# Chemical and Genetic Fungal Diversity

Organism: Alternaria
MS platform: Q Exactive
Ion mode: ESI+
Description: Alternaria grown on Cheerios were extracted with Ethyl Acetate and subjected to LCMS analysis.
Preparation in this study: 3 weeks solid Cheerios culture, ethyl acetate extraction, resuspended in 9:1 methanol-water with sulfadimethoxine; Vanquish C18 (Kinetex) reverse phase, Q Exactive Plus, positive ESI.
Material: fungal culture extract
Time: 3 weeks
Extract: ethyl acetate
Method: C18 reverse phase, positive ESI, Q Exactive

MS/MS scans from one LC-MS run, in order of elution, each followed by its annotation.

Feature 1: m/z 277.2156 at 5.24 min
67.0542 134 C5H7+
69.0698 73 C5H9+
79.0541 114 C6H7+
81.0697 228 C6H9+
93.0697 265 C7H9+
95.0853 211 C7H11+
99.0802 74 C6H11O+
105.0696 73 C8H9+
107.0853 234 C8H11+
109.1010 155 C8H13+
119.0853 100 C9H11+
121.1009 252
133.1008 102
135.1166 365 C10H15+
145.1009 82 C11H13+
147.1165 100
149.1322 176 C11H17+
161.1321 86 C12H17+
163.1114 79 C11H15O+
235.9872 73
259.2051 127 C18H27O+
277.2157 999 precursor
What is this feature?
Composition C18H29O2+; not identified further. (p = 1.00)

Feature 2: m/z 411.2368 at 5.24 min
69.0698 403 C5H9+
81.0697 443 C6H9+
85.0282 755 C4H5O2+
85.0646 402 C5H9O+
93.0697 356 C7H9+
95.0854 612 C7H11+
107.0853 505 C8H11+
109.1010 699 C8H13+
119.0853 693 C9H11+
121.1009 403
133.1010 529
145.1009 610 C11H13+
147.1165 483
159.1165 464 C12H15+
187.1479 683 C14H19+
201.1633 362 C15H21+
221.1531 791 C14H21O2+
251.1789 435 C19H23+
269.1895 999 C19H25O+
297.1851 354 C20H25O2+
343.1889 383 C21H27O4+
393.2782 362
Which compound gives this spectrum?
Likely formula C22H34O7 ([M+H]+, ion C22H35O7+). (p = 0.82)

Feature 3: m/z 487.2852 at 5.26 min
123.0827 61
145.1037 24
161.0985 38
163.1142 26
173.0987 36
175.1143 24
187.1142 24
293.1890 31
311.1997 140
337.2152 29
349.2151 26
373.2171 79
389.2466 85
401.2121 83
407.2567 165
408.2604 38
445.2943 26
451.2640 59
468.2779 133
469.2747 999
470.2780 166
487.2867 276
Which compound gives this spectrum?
No annotation.

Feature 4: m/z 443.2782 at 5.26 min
85.0647 42 C5H9O+
97.0646 54 C6H9O+
109.0646 55 C7H9O+
121.0645 59 C8H9O+
123.0803 55 C8H11O+
173.0958 50 C12H13O+
217.1582 80 C15H21O+
227.1424 52 C16H19O+
229.1565 47
283.1685 38
289.1767 115
293.1891 44 C21H25O+
311.1997 290 C21H27O2+
312.2032 41
339.1945 56 C22H27O3+
357.2052 39
389.2464 159 C27H33O2+
407.2568 999 C27H35O3+
408.2602 195
425.2674 428 C27H37O4+
426.2707 80
443.2788 320 precursor
Annotation?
Composition C27H39O5+; not identified further. (p = 1.00)

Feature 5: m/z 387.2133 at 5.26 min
81.0698 16 C6H9+
93.0697 11 C7H9+
95.0853 18 C7H11+
105.0696 10 C8H9+
107.0854 16 C8H11+
109.1009 14 C8H13+
119.0853 11 C9H11+
121.1010 14
133.1010 10
135.1165 11 C10H15+
145.1009 12 C11H13+
147.1165 10
159.1164 9 C12H15+
163.0362 14 C7H8NaO3+
185.1322 10 C14H17+
247.1663 188 C14H24NaO2+
248.1698 20
350.2548 12
368.2654 37
369.2042 12 C21H30NaO4+
369.2741 9
387.2131 999 precursor
What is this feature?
Likely formula C21H32O5 ([M+Na]+, ion C21H32NaO5+). (p = 0.96)

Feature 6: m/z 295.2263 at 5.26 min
67.0542 369 C5H7+
69.0698 210 C5H9+
71.0855 232 C5H11+
79.0541 173 C6H7+
81.0697 453 C6H9+
83.0854 264 C6H11+
93.0697 303 C7H9+
95.0854 363 C7H11+
99.0803 319 C6H11O+
107.0853 381 C8H11+
109.1010 377 C8H13+
119.0853 175 C9H11+
121.1010 399
133.1009 186
135.1165 421 C10H15+
145.1009 175 C11H13+
147.1165 181
149.1322 190 C11H17+
151.1115 218 C10H15O+
259.2051 287 C18H27O+
277.2158 999 C18H29O2+
295.2277 180 precursor
Which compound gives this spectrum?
Composition C18H31O3+; not identified further. (p = 1.00)

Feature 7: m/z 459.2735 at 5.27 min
55.0181 108 C3H3O+
67.0542 253 C5H7+
71.0491 124 C4H7O+
85.0646 950 C5H9O+
95.0490 306 C6H7O+
95.0853 105 C7H11+
107.0854 90 C8H11+
113.0595 967 C6H9O2+
121.1010 97
123.0802 128 C8H11O+
125.0959 104 C8H13O+
189.0907 207 C12H13O2+
281.1531 690 C19H21O2+
282.1566 101
311.1997 376 C21H27O2+
365.2099 189 C24H29O3+
383.2208 432 C24H31O4+
399.2142 88
405.2403 240 C27H33O3+
423.2505 386
441.2612 999 C27H37O5+
442.2641 184
What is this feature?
Composition C27H39O6+; not identified further. (p = 1.00)

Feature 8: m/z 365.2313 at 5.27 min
81.0698 168 C6H9+
95.0854 152 C7H11+
107.0853 168 C8H11+
109.1010 190 C8H13+
119.0854 146 C9H11+
121.1009 176
123.0438 343 C7H7O2+
125.0958 100 C8H13O+
133.1009 115
141.0544 150 C7H9O3+
143.1064 112 C8H15O2+
145.1009 105 C11H13+
147.1166 148
149.1323 144 C11H17+
187.1479 115 C14H19+
189.1635 218 C14H21+
207.1741 124 C14H23O+
221.1167 133 C13H17O3+
311.1999 150 C21H27O2+
329.2104 365 C21H29O3+
347.2208 484 C21H31O4+
365.2313 999 precursor
What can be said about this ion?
Composition C21H33O5+; not identified further. (p = 1.00)

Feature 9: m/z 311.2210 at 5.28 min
67.0542 380 C5H7+
81.0698 579 C6H9+
83.0854 381 C6H11+
93.0697 406 C7H9+
95.0490 302 C6H7O+
95.0854 500 C7H11+
97.1010 361 C7H13+
105.0697 277 C8H9+
107.0854 598 C8H11+
109.1011 284 C8H13+
119.0853 304 C9H11+
121.1010 349
125.0959 644 C8H13O+
133.1010 316
145.1010 303 C11H13+
147.1166 298
149.0959 301 C10H13O+
189.1118 298 C9H17O4+
221.1531 465 C14H21O2+
275.2003 999 C18H27O2+
292.2630 274
293.2141 663
Which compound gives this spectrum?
Composition C18H31O4+; not identified further. (p = 1.00)

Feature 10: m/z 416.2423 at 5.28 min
58.0660 243
74.0607 262 C3H8NO+
81.0706 231 C6H9+
102.0548 321 C4H8NO2+
120.0653 700 C4H10NO3+
135.0437 317 C8H7O2+
157.1008 172 C12H13+
159.1165 198 C12H15+
166.0494 206 C8H8NO3+
188.0552 228 C7H10NO5+
190.0496 174 C10H8NO3+
197.1320 215 C15H17+
213.1633 329 C16H21+
229.1945 196 C17H25+
251.1790 305 C19H23+
253.1945 295 C19H25+
269.1895 322 C19H25O+
271.2051 999 C19H27O+
279.1739 181 C20H23O+
297.1841 165 C20H25O2+
398.2315 417 C24H32NO4+
399.2130 177
What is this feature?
Composition C24H34NO5+; not identified further. (p = 0.99)

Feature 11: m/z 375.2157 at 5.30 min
60.0445 554
85.0282 999 C4H5O2+
95.0490 282 C6H7O+
95.0853 232 C7H11+
107.0853 232 C8H11+
109.1010 317 C8H13+
119.0853 262 C9H11+
123.0438 463 C7H7O2+
139.0386 220 C7H7O3+
141.0907 271 C8H13O2+
145.1009 649 C11H13+
147.1165 369
159.1164 261 C12H15+
185.1322 257 C14H17+
187.1478 803 C14H19+
203.1426 319 C14H19O+
279.1739 226 C20H23O+
297.1840 270 C20H25O2+
316.2836 288
325.1790 369 C21H25O3+
357.2053 389 C22H29O4+
375.2158 983 precursor
Which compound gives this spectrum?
Composition C22H31O5+; not identified further. (p = 1.00)

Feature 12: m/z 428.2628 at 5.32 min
85.0282 679 C4H5O2+
95.0853 313 C7H11+
119.0853 510 C9H11+
133.1009 299
145.1009 306 C11H13+
159.1165 350 C12H15+
203.1427 345 C14H19O+
207.0623 377
221.1530 999 C14H21O2+
229.1581 799 C16H21O+
247.1679 301 C16H23O2+
269.1894 890 C19H25O+
289.1772 375
297.1847 390 C20H25O2+
315.1949 424 C20H27O3+
325.1790 446 C21H25O3+
343.1892 823 C21H27O4+
361.1997 587 C21H29O5+
379.2102 528 C21H31O6+
387.2130 615
409.2717 521
411.2884 558
Identity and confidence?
Likely formula C22H34O7 ([M+NH4]+, ion C22H38NO7+). (p = 0.94)

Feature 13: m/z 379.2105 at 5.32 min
81.0697 351 C6H9+
87.0439 499 C4H7O2+
95.0853 382 C7H11+
107.0853 355 C8H11+
109.1010 360 C8H13+
119.0853 881 C9H11+
121.1009 299
123.0437 568 C7H7O2+
133.1009 436
145.1009 355 C11H13+
147.1165 549
159.1164 373 C12H15+
175.1477 396 C13H19+
191.0699 274 C11H11O3+
203.1426 420 C14H19O+
221.1530 999 C14H21O2+
229.1581 564 C16H21O+
297.1840 408 C20H25O2+
315.1943 415 C20H27O3+
325.1790 428 C21H25O3+
343.1898 704 C21H27O4+
361.2375 287
Which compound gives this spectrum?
Composition C21H31O6+; not identified further. (p = 1.00) May be an in-source fragment of 12.

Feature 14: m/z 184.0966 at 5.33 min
67.0542 30 C5H7+
81.0698 83 C6H9+
93.0697 42 C7H9+
97.0646 41 C6H9O+
111.0802 32 C7H11O+
121.0646 35 C8H9O+
121.1009 104
123.0437 63 C7H7O2+
123.1166 31
125.0595 288 C7H9O2+
139.0751 389 C8H11O2+
141.0543 738 C7H9O3+
142.0492 29
142.0579 105
142.0861 35 C7H12NO2+
149.0959 29
157.0857 62 C8H13O3+
165.0906 79
166.0851 93 C9H12NO2+
167.0699 228 C9H11O3+
167.1063 69
184.0961 999 precursor
Annotation?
Composition C9H14NO3+; not identified further. (p = 1.00)

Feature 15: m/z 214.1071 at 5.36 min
57.0701 115 C4H9+
69.0699 21
81.0698 30
85.0646 75 C5H9O+
86.0963 46 C5H12N+
88.0756 22
95.0855 24
129.0907 25
140.0339 28
154.0860 29
172.0965 999 C8H14NO3+
172.1691 35
173.0990 55
196.0964 45 C10H14NO3+
214.1072 263 precursor
Identity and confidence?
Composition C10H16NO4+; not identified further. (p = 1.00)

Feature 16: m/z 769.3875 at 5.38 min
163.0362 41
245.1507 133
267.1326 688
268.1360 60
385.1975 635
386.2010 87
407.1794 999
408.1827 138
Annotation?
Unassigned.

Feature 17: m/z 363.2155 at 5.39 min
81.0698 237 C6H9+
95.0489 237 C6H7O+
95.0853 272 C7H11+
107.0853 246 C8H11+
123.0438 889 C7H7O2+
141.0543 265 C7H9O3+
201.0906 289 C13H13O2+
203.1063 132 C13H15O2+
205.1583 315 C14H21O+
211.1112 150
219.1012 174 C13H15O3+
221.1165 183 C13H17O3+
223.1687 583 C14H23O2+
229.1220 129 C15H17O2+
247.1320 140 C15H19O3+
281.1891 189 C20H25O+
299.1997 208 C20H27O2+
309.1842 359 C21H25O2+
327.1945 605 C21H27O3+
345.2050 884 C21H29O4+
346.2084 156
363.2157 999 precursor
Which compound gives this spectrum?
Composition C21H31O5+; not identified further. (p = 1.00)

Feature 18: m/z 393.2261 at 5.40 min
81.0698 431 C6H9+
85.0283 324 C4H5O2+
93.0697 320 C7H9+
95.0854 501 C7H11+
101.0596 394 C5H9O2+
107.0853 409 C8H11+
109.1011 648 C8H13+
119.0853 510 C9H11+
121.1009 290
129.0545 319 C6H9O3+
133.1010 345
145.1010 377 C11H13+
147.1166 385
149.0233 304 C8H5O3+
153.0544 742 C8H9O3+
159.1166 316 C12H15+
221.1530 362 C14H21O2+
279.2314 585 C18H31O2+
297.1848 320 C20H25O2+
343.1892 372 C21H27O4+
375.2166 329 C22H31O5+
393.2242 999 precursor
What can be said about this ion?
Composition C22H33O6+; not identified further. (p = 1.00)

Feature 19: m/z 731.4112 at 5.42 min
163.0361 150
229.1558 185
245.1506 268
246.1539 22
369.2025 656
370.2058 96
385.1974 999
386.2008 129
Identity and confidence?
No confident match or formula.

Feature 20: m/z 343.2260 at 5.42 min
67.0542 162 C5H7+
81.0697 76 C6H9+
95.0489 200 C6H7O+
107.0853 103 C8H11+
109.1010 999 C8H13+
119.0853 78 C9H11+
123.0438 229 C7H7O2+
125.0595 51 C7H9O2+
133.1009 97
145.1009 121 C11H13+
147.1165 132
155.0699 127 C8H11O3+
157.1008 50 C12H13+
187.1478 112 C14H19+
189.1634 127 C14H21+
201.1634 50 C15H21+
261.1476 73 C16H21O3+
287.1636 53 C18H23O3+
293.1893 71 C21H25O+
311.1998 77 C21H27O2+
325.2154 67 C22H29O2+
343.2258 270 precursor
What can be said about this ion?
Composition C22H31O3+; not identified further. (p = 1.00)

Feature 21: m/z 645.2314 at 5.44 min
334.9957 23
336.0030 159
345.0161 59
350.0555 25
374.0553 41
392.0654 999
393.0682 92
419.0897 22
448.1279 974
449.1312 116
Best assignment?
Not annotated.

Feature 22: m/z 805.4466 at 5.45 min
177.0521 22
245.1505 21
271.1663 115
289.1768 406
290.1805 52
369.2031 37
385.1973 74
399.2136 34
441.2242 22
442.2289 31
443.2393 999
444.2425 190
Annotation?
Unassigned.

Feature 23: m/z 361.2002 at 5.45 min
67.0542 207 C5H7+
81.0697 299 C6H9+
95.0489 388 C6H7O+
95.0853 388 C7H11+
107.0852 235 C8H11+
109.1010 458 C8H13+
119.0853 311 C9H11+
121.1009 283
123.0437 923 C7H7O2+
145.1009 374 C11H13+
147.1165 354
159.1165 222 C12H15+
187.1477 320 C14H19+
189.1634 250 C14H21+
201.1633 250 C15H21+
203.1425 345 C14H19O+
297.1843 310 C20H25O2+
315.1946 210 C20H27O3+
325.1795 418 C21H25O3+
343.1895 999 C21H27O4+
343.2269 284
361.1999 425 precursor
Identity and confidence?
Composition C21H29O5+; not identified further. (p = 1.00)

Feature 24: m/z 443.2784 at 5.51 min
85.0646 95 C5H9O+
97.0646 50 C6H9O+
109.0646 60 C7H9O+
113.0594 88 C6H9O2+
121.0645 72 C8H9O+
123.0802 55 C8H11O+
173.0958 78 C12H13O+
181.0832 126
217.1582 112 C15H21O+
265.1582 136 C19H21O+
271.1664 62
283.1690 67 C19H23O2+
289.1767 266
311.1997 272 C21H27O2+
339.1945 62 C22H27O3+
367.2254 60 C24H31O3+
389.2463 172 C27H33O2+
407.2568 999 C27H35O3+
408.2602 158
425.2675 402 C27H37O4+
426.2705 69
443.2793 358 precursor
Best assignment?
Composition C27H39O5+; not identified further. (p = 1.00)

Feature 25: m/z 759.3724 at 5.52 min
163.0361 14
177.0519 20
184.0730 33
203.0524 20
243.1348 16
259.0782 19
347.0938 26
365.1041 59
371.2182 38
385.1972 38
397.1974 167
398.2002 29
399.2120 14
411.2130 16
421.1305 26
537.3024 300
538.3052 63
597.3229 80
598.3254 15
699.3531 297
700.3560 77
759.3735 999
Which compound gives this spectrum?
Not annotated.
